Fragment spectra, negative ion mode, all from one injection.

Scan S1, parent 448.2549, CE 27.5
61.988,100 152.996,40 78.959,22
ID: Unknown.

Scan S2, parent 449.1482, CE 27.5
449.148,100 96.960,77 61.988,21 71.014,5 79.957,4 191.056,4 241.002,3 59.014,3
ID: Fragments: 191.056 C7H11O6-, 96.960 HO4S-, 71.014 C3H3O2-. Composition C19H29O10S-; not identified further.

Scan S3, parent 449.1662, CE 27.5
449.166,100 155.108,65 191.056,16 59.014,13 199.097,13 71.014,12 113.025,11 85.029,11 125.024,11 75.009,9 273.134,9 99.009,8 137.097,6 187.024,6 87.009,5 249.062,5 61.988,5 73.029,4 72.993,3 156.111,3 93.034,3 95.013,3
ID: Peaks explained: 199.097 C10H15O4-, 191.056 C7H11O6-, 155.108 C9H15O2-, 59.014 C2H3O2-. Likely formula C19H30O12 ([M-H]-, ion C19H29O12-).

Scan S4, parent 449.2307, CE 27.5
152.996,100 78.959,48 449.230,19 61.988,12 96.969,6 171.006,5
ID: Peaks explained: 152.996 C3H6O5P-, 96.969 H2O4P-, 78.959 O3P-. Composition C21H38O8P-; not identified further. Class: Glycerophospholipids.

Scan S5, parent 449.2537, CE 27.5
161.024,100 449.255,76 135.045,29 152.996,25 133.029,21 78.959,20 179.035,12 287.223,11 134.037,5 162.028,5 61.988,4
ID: Likely formula C25H38O7 ([M-H]-, ion C25H37O7-).

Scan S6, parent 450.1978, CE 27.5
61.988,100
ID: Precursor ion composition C19H32NO11-; no structure assigned.

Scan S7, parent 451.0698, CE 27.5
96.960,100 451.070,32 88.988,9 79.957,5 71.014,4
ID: Assigned ions: 96.960 HO4S-, 88.988 C2HO4-, 71.014 C3H3O2-. Likely formula C20H20O10S ([M-H]-, ion C20H19O10S-).
Structure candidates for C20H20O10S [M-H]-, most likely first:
  torvanol A hydrogen sulfate, COc1ccc2c(c1)C(OS(=O)(=O)O)C(c1cc(C=CC(=O)O)cc(OC)c1O)CO2, p=0.40
  glycosmisic acid sulfate, COc1cc(C2Oc3c(OC)cc(C=CC(=O)O)cc3C2COS(=O)(=O)O)ccc1O, p=0.09
  not listed, p=0.51

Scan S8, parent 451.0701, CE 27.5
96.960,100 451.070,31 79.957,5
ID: Likely formula C20H20O10S ([M-H]-, ion C20H19O10S-).
Structure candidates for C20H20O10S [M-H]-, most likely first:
  torvanol A hydrogen sulfate, COc1ccc2c(c1)C(OS(=O)(=O)O)C(c1cc(C=CC(=O)O)cc(OC)c1O)CO2, p=0.40
  glycosmisic acid sulfate, COc1cc(C2Oc3c(OC)cc(C=CC(=O)O)cc3C2COS(=O)(=O)O)ccc1O, p=0.09
  not listed, p=0.51

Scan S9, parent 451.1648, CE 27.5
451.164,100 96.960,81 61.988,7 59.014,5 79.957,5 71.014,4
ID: Assigned ions: 96.960 HO4S-, 71.014 C3H3O2-, 59.014 C2H3O2-. Likely formula C19H32O10S ([M-H]-, ion C19H31O10S-).

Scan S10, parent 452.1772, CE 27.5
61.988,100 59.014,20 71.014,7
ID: Peaks explained: 71.014 C3H3O2-, 59.014 C2H3O2-. The ion is best explained as C18H30NO12-.

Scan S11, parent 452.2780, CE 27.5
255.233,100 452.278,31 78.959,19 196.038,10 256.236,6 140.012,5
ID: Main product ions: 196.038 C5H11NO5P-, 78.959 O3P-. Level 3: LPE 16:0 | C21H44NO7P | [M-H]-.

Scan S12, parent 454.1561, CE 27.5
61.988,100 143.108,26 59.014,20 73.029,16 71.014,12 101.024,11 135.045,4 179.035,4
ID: Fragment formulas: 143.108 C8H15O2-, 73.029 C3H5O2-, 71.014 C3H3O2-, 59.014 C2H3O2-. Precursor ion composition C17H28NO13-; no structure assigned.

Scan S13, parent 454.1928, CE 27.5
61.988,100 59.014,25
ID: The ion is best explained as C18H32NO12-.

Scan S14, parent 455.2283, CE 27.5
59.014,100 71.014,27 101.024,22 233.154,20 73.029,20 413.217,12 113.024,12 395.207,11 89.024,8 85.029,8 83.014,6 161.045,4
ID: Assigned ions: 101.024 C4H5O3-, 71.014 C3H3O2-, 59.014 C2H3O2-. Composition C23H35O9-; not identified further.

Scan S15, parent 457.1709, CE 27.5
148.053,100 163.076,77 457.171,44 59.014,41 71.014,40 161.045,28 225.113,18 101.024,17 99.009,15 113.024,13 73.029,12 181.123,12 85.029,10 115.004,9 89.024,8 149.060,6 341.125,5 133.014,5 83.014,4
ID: Assigned ions: 163.076 C10H11O2-, 59.014 C2H3O2-. Likely formula C21H30O11 ([M-H]-, ion C21H29O11-). Class: Organooxygen compounds.
Structure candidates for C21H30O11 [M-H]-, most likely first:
  C=CCc1ccc(OC2OC(CO)C(O)C(O)C2OC2OCC(O)(CO)C2O)c(OC)c1 (in silico), p=0.16
  2-Methoxy-4-allylphenyl 6-O-apio-furanosyl-glucopyranoside, C=CCc1ccc(OC2OC(COC3OCC(O)(CO)C3O)C(O)C(O)C2O)c(OC)c1, p=0.12
  not listed, p=0.72

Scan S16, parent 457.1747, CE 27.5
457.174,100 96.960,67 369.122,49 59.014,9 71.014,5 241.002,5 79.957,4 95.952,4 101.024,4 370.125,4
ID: Fragment formulas: 96.960 HO4S-, 59.014 C2H3O2-. Likely formula C18H34O11S ([M-H]-, ion C18H33O11S-).

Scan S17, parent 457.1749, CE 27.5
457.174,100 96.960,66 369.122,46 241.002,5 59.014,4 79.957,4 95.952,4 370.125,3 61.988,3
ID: Assigned ions: 241.002 C6H9O8S-, 96.960 HO4S-, 59.014 C2H3O2-. Likely formula C18H34O11S ([M-H]-, ion C18H33O11S-).

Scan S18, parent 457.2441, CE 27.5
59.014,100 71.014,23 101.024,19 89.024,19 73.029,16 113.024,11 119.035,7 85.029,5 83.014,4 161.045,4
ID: Main product ions: 101.024 C4H5O3-, 89.024 C3H5O3-, 71.014 C3H3O2-, 59.014 C2H3O2-. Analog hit: a known compound | CC1=CC2C(CC1OC1OC(CO)C(O)C(O)C1O)C(C)CC(=O)C2C(C)C | [M+HCOO]- | delta +14.0157 | +CH2. 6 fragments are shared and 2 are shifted. That gives C22H36O7 ([M+HCOO]-). Reads as one more CH2 (methylated form or homolog). The formula is firmer than the structure. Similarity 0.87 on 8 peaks.

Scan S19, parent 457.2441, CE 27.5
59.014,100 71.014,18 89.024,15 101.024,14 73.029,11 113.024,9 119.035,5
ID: Fragments: 113.024 C5H5O3-, 101.024 C4H5O3-, 89.024 C3H5O3-, 73.029 C3H5O2-, 71.014 C3H3O2-, 59.014 C2H3O2-. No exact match. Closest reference: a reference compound, CC1=CC2C(CC1OC1OC(CO)C(O)C(O)C1O)C(C)CC(=O)C2C(C)C ([M+HCOO]- 443.2287), shifted by +14.0157 (+CH2). (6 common, 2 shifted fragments) Ion C23H37O9-, neutral C22H36O7. Reads as one more CH2 (methylated form or homolog). Treat the relationship as a lead only.

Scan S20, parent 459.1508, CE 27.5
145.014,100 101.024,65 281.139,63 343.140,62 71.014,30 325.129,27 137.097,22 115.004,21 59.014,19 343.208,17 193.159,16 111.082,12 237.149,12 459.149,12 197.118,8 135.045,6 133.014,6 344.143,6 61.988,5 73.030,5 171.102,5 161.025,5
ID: Main product ions: 145.014 C5H5O5-, 101.024 C4H5O3-. Likely formula C20H28O12 ([M-H]-, ion C20H27O12-).

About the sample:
Source given for the study: Solanum nigrum
Acquired on: Q Exactive
Dataset: Reference metabolome of Solanum nigrum, several tissues, redundant spectra removed
